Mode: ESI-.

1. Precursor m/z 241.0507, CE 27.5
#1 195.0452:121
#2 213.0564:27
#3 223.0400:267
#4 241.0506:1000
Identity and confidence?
The ion is C14H9O4-.
Peaks: 195.0452: C13H7O2- (CH2O2 lost); 213.0564: C13H9O3- (CO lost); 241.0506: C14H9O4- precursor

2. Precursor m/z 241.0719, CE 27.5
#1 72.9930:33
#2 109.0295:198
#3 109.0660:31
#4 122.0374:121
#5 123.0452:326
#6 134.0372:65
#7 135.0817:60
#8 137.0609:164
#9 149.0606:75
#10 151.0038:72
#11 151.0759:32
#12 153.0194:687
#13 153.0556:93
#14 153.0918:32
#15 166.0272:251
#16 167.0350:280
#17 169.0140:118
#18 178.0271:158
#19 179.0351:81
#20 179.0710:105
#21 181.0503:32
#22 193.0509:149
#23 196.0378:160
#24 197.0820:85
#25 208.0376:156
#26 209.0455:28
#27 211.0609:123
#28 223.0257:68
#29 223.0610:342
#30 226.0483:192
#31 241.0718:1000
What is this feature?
The ion is C11H13O6-.
Peaks: 72.9930: C2HO3- (C9H12O3 lost); 109.0295: C6H5O2- (C5H8O4 lost); 109.0660: C7H9O- (C4H4O5 lost); 122.0374: C7H6O2-•; 123.0452: C7H7O2- (C4H6O4 lost); 135.0817: C9H11O- (C2H2O5 lost); 137.0609: C8H9O2- (C3H4O4 lost); 149.0606: C9H9O2- (C2H4O4 lost); 151.0759: C9H11O2- (C2H2O4 lost); 153.0194: C7H5O4- (C4H8O2 lost); 153.0556: C8H9O3- (C3H4O3 lost); 153.0918: C9H13O2- (C2O4 lost); 166.0272: C8H6O4-•; 167.0350: C8H7O4- (C3H6O2 lost); 169.0140: C7H5O5- (C4H8O lost); 178.0271: C9H6O4-•; 179.0351: C9H7O4- (C2H6O2 lost); 179.0710: C10H11O3- (CH2O3 lost); 181.0503: C9H9O4- (C2H4O2 lost); 193.0509: C10H9O4- (CH4O2 lost); 196.0378: C9H8O5-•; 197.0820: C10H13O4- (CO2 lost); 208.0376: C10H8O5-•; 209.0455: C10H9O5- (CH4O lost); 211.0609: C10H11O5- (CH2O lost); 223.0610: C11H11O5- (H2O lost); 226.0483: C10H10O6-•; 241.0718: C11H13O6- precursor

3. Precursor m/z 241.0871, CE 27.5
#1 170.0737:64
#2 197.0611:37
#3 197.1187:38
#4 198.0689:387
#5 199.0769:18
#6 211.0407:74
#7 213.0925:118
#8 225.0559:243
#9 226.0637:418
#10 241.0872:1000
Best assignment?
Likely formula C15H14O3 ([M-H]-, ion C15H13O3-).
Chance of each structure for C15H14O3 [M-H]-: 3,4a,5-trimethyl-5H-benzo[f][1]benzofuran-4,8-dione, Cc1coc2c1C(=O)C1(C)C(=C2)C(=O)C=CC1C: 20%; Cc1cc2c3c(coc3c1)C(=O)C(O)=C2C(C)C: 13%; Cc1c2c(cc3occ(C=O)c13)C(=O)CCC2C: 5%; 3,5,8a-trimethyl-9H-benzo[f][1]benzofuran-4,6-dione, CC1=C2C(=O)c3c(C)coc3CC2(C)C=CC1=O: 5%; CC1=C2OCC(C)c3ccc(C)c(c32)C(=O)C1=O: 4%; none of these: 53%
Peaks: 170.0737: C12H10O-•; 197.0611: C13H9O2- (C2H4O lost); 198.0689: C13H10O2-•; 199.0769: C13H11O2- (C2H2O lost); 211.0407: C13H7O3- (C2H6 lost); 213.0925: C14H13O2- (CO lost); 225.0559: C14H9O3- (CH4 lost); 226.0637: C14H10O3-•; 241.0872: C15H13O3- precursor

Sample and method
Organism listed for the study: Taxus wallichiana var. chinensis
Instrument: Q Exactive
Title: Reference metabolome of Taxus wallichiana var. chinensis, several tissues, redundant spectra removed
